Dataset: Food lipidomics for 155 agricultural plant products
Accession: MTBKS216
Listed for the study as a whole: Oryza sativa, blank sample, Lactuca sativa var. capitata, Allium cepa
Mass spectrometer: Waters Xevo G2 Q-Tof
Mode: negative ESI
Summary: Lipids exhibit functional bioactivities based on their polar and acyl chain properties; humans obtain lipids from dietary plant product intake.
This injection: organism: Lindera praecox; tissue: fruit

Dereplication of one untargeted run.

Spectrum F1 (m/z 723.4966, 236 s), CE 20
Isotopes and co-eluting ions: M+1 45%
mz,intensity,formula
255.2336,188,C16H31O2-
256.2354,92,
279.2334,999,C18H31O2-
280.2371,203,
723.4942,125,C41H72O8P- (precursor)
Annotation?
Likely formula C41H73O8P ([M-H]-, ion C41H72O8P-). Likely class: Glycerophospholipids. Confidence 0.97.
Candidates for C41H73O8P [M-H]-, with the chance of each: 14% CCCCCC=CCC=CCCCCCCCC(=O)OCC(COP(=O)(O)OCC)OC(=O)CCCCCCCC=CCC=CCCCCC; 13% CCCCCC=CCC=CCC=CCC=CCCCC(=O)OC(COC(=O)CCCCCCCCCCCCCCC)COP(=O)(O)OCC; 4% CCCCCC=CCC=CCCCCCCCC(=O)OCC(COP(=O)(O)OC)OC(=O)CCCCCCCC=CCC=CCCCCCC; 69% not listed

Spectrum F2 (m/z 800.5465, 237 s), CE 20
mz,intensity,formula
168.0462,34,
255.2320,189,C16H31O2-
255.2454,78,
256.2370,32,
277.2192,999,
278.2224,114,
279.2263,184,
462.3142,44,C27H45NO3P-
480.3333,38,
740.5210,438,C41H75NO8P- loss of C2H4O2
741.5230,548,
742.5228,68,
800.5583,44,
Best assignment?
Fragments are those of a phosphatidylcholine. Mass fits PC 16:0_18:3, C42H78NO8P, as [M+HCOO]-. Chain lengths come from the fragments; sn-positions and double-bond positions are open.

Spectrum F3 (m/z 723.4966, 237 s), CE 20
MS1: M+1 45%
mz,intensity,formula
255.2342,202,C16H31O2-
256.2356,140,
277.2202,60,
279.2328,999,C18H31O2-
280.2118,35,
280.2367,165,
723.4986,203,C41H72O8P- (precursor)
Identity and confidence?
Likely formula C41H73O8P ([M-H]-, ion C41H72O8P-). Likely class: Glycerophospholipids. Confidence 0.98.
Candidates for C41H73O8P [M-H]-, with the chance of each: 14% CCCCCC=CCC=CCCCCCCCC(=O)OCC(COP(=O)(O)OCC)OC(=O)CCCCCCCC=CCC=CCCCCC; 13% CCCCCC=CCC=CCC=CCC=CCCCC(=O)OC(COC(=O)CCCCCCCCCCCCCCC)COP(=O)(O)OCC; 4% CCCCCC=CCC=CCCCCCCCC(=O)OCC(COP(=O)(O)OC)OC(=O)CCCCCCCC=CCC=CCCCCCC; 69% not listed

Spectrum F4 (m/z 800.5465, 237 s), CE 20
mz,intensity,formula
224.0731,50,
255.2331,403,C16H31O2-
256.2342,98,
259.2045,33,
277.2177,999,C18H29O2-
278.2206,260,
279.2327,89,C18H31O2-
480.3017,105,C27H45O5P-•
740.5223,776,C41H75NO8P- loss of C2H4O2
741.5249,302,
741.5850,30,
742.5251,53,
Which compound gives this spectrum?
Lipid: PC 16:0_18:3 (C42H78NO8P, [M+HCOO]-).

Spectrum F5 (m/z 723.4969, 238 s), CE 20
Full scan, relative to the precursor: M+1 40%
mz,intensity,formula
255.2320,439,C16H31O2-
256.2404,283,
277.2208,33,
279.2330,999,C18H31O2-
280.2372,184,
466.2502,90,
723.5013,232,C41H72O8P- (precursor)
Annotation?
Likely formula C41H73O8P ([M-H]-, ion C41H72O8P-). Likely class: Glycerophospholipids. Confidence 0.97.
Candidates for C41H73O8P [M-H]-, with the chance of each: 14% CCCCCC=CCC=CCCCCCCCC(=O)OCC(COP(=O)(O)OCC)OC(=O)CCCCCCCC=CCC=CCCCCC; 13% CCCCCC=CCC=CCC=CCC=CCCCC(=O)OC(COC(=O)CCCCCCCCCCCCCCC)COP(=O)(O)OCC; 4% CCCCCC=CCC=CCCCCCCCC(=O)OCC(COP(=O)(O)OC)OC(=O)CCCCCCCC=CCC=CCCCCCC; 69% not listed

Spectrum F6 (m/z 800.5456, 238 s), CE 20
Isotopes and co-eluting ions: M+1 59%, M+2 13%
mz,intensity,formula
255.2328,414,C16H31O2-
256.2295,45,C15H30NO2-
256.2460,39,
277.2174,999,C18H29O2-
278.2227,204,
279.2198,35,
279.2397,31,
740.5225,474,C41H75NO8P- loss of C2H4O2
741.5211,267,
742.4921,74,
800.5461,50,C43H79NO10P- (precursor)
What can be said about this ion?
Head-group and chain ions give phosphatidylcholine: PC 16:0_18:3, C42H78NO8P, [M+HCOO]-.

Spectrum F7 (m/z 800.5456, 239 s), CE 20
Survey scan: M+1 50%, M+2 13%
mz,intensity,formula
255.2346,451,
256.2415,55,
277.2182,999,C18H29O2-
278.2218,404,
279.2300,91,
481.3126,72,
739.4702,102,
740.5285,754,
740.6074,106,
740.7396,47,
741.5208,354,
742.5283,91,
800.5392,86,C43H79NO10P- (precursor)
Best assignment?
Level 3: PC 16:0_18:3 | C42H78NO8P | [M+HCOO]-. Chain lengths come from the fragments; sn-positions and double-bond positions are open.

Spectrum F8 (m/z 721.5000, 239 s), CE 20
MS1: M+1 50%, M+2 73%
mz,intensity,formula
152.9953,113,C3H6O5P-
255.2318,999,C16H31O2-
256.2353,160,
277.2245,34,
279.2325,595,C18H31O2-
280.2370,75,
721.4985,487,C38H74O10P- (precursor)
Identity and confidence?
Lipid: PG 16:0_16:0 (C38H75O10P, [M-H]-).

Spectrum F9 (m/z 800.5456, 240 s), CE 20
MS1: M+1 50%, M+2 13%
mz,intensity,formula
168.0408,36,
255.2318,239,C16H31O2-
255.2444,77,
256.2408,103,
277.2160,999,C18H29O2-
278.2172,118,
502.2885,35,
740.5168,490,
741.5168,425,
742.5148,114,C41H75O9P-•
800.5490,42,C43H79NO10P- (precursor)
Best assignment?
Fragments are those of a phosphatidylcholine. Mass fits PC 16:0_18:3, C42H78NO8P, as [M+HCOO]-. Chain lengths come from the fragments; sn-positions and double-bond positions are open.

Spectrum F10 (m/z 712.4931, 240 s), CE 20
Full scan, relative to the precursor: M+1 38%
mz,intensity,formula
140.0119,43,C2H7NO4P-
255.2312,422,
256.2341,131,
277.2169,999,C18H29O2-
278.2079,46,
278.2226,137,
452.2704,59,
712.4899,270,C39H71NO8P- (precursor)
Annotation?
Level 3: PE 16:0_18:3 | C39H72NO8P | [M-H]-. Chain lengths come from the fragments; sn-positions and double-bond positions are open.

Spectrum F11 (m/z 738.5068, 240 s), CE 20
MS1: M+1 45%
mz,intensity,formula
277.2143,122,
279.2333,999,C18H31O2-
280.2361,160,
281.2402,58,
738.4999,145,C41H73NO8P- (precursor)
Which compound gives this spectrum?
Likely formula C41H74NO8P ([M-H]-, ion C41H73NO8P-). Likely class: Glycerophospholipids. Confidence 1.00.

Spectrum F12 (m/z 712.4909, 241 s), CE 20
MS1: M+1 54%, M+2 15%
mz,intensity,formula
255.2306,409,
256.2396,34,
277.2184,999,C18H29O2-
278.2188,175,
279.2351,81,
452.2788,90,C21H43NO7P-
712.4952,197,C39H71NO8P- (precursor)
What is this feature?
Likely formula C39H72NO8P ([M-H]-, ion C39H71NO8P-). Likely class: Glycerophospholipids. Confidence 1.00.

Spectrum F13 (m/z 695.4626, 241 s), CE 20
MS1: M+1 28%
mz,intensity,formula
152.9956,281,C3H6O5P-
277.2235,82,
279.1765,45,C20H23O-
279.2304,999,
280.2353,197,
281.2469,33,
415.2349,161,
416.2270,53,
433.2249,36,
434.2448,47,
459.2630,33,
695.4653,277,C39H68O8P- (precursor)
What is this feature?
[M-H]- of PA 18:2_18:2, C39H69O8P (rule-based lipid annotation). Double-bond positions are not determined.

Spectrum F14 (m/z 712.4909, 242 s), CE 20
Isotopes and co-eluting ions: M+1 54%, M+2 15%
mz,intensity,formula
140.0098,78,
197.0501,42,
255.2354,304,
267.2365,42,
277.2178,999,C18H29O2-
278.2295,212,
279.2331,127,C18H31O2-
453.2774,53,C25H42O5P-
475.2681,36,
Annotation?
Likely formula C39H72NO8P ([M-H]-, ion C39H71NO8P-). Likely class: Glycerophospholipids. Confidence 0.94.

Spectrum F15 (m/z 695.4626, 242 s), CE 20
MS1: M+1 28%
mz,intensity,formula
152.9953,269,C3H6O5P-
255.2385,51,
278.2191,33,
279.2324,999,C18H31O2-
280.2361,312,
281.2423,45,
415.2225,234,
416.2276,32,
433.2426,97,
695.4583,197,C39H68O8P- (precursor)
Which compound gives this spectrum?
Level 3: PA 18:2_18:2 | C39H69O8P | [M-H]-.

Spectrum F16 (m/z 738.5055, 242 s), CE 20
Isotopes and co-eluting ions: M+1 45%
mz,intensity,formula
255.2376,32,
277.2164,45,C18H29O2-
279.2322,999,C18H31O2-
280.2388,202,
738.5079,183,C41H73NO8P- (precursor)
Best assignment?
phosphatidylethanolamine; PE 18:2_18:2; C41H74NO8P; [M-H]-.

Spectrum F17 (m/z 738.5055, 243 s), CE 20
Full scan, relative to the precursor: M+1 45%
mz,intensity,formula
277.2186,42,C18H29O2-
279.2340,999,C18H31O2-
280.2372,194,
476.2855,33,
738.5081,209,C41H73NO8P- (precursor)
What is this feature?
phosphatidylethanolamine; PE 18:2_18:2; C41H74NO8P; [M-H]-.

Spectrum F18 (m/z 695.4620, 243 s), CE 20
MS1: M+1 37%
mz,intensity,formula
152.9956,421,C3H6O5P-
277.2120,163,
278.2192,74,
279.2314,999,C18H31O2-
280.2157,199,
280.2394,247,
281.2440,76,
415.2086,80,
415.2281,218,
416.2280,44,
695.4520,97,
Best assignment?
PA 18:2_18:2, C39H69O8P, [M-H]-; phosphatidic acid by its class-specific fragments.

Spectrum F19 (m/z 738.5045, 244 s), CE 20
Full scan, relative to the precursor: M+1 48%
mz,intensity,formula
277.2170,49,C18H29O2-
279.2329,999,C18H31O2-
280.2360,145,
281.2427,37,
738.5064,157,C41H73NO8P- (precursor)
Annotation?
Likely formula C41H74NO8P ([M-H]-, ion C41H73NO8P-). Likely class: Glycerophospholipids. Confidence 1.00.

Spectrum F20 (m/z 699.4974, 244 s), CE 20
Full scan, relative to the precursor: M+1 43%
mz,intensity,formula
125.0018,33,
255.2328,368,C16H31O2-
256.2343,94,
279.2315,999,C18H31O2-
280.2378,208,
281.2336,34,
437.2618,48,
699.4931,142,C39H72O8P- (precursor)
What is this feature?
Likely formula C39H73O8P ([M-H]-, ion C39H72O8P-). Likely class: Glycerophospholipids. Confidence 0.98.
Candidates for C39H73O8P [M-H]-, with the chance of each: 30% CCCCCC=CCC=CCCCCCCCC(=O)OCC(COP(=O)(O)OCC)OC(=O)CCCCCCCCCCCCCCC; 29% 1-palmitoyl-2-linoleoyl-glycero-3-phosphoethanol, CCCCCC=CCC=CCCCCCCCC(=O)OC(COC(=O)CCCCCCCCCCCCCCC)COP(=O)(O)OCC; 6% CCCCC=CCC=CCCCCCCCC(=O)OC(COC(=O)CCCCCCCCCCCCCCCC)COP(=O)(O)OCC; 5% CCCCCC=CCC=CCCCCCCCC(=O)OC(COC(=O)C(C)CCCCCCCCCCCCC)COP(=O)(O)OCC; 30% not listed
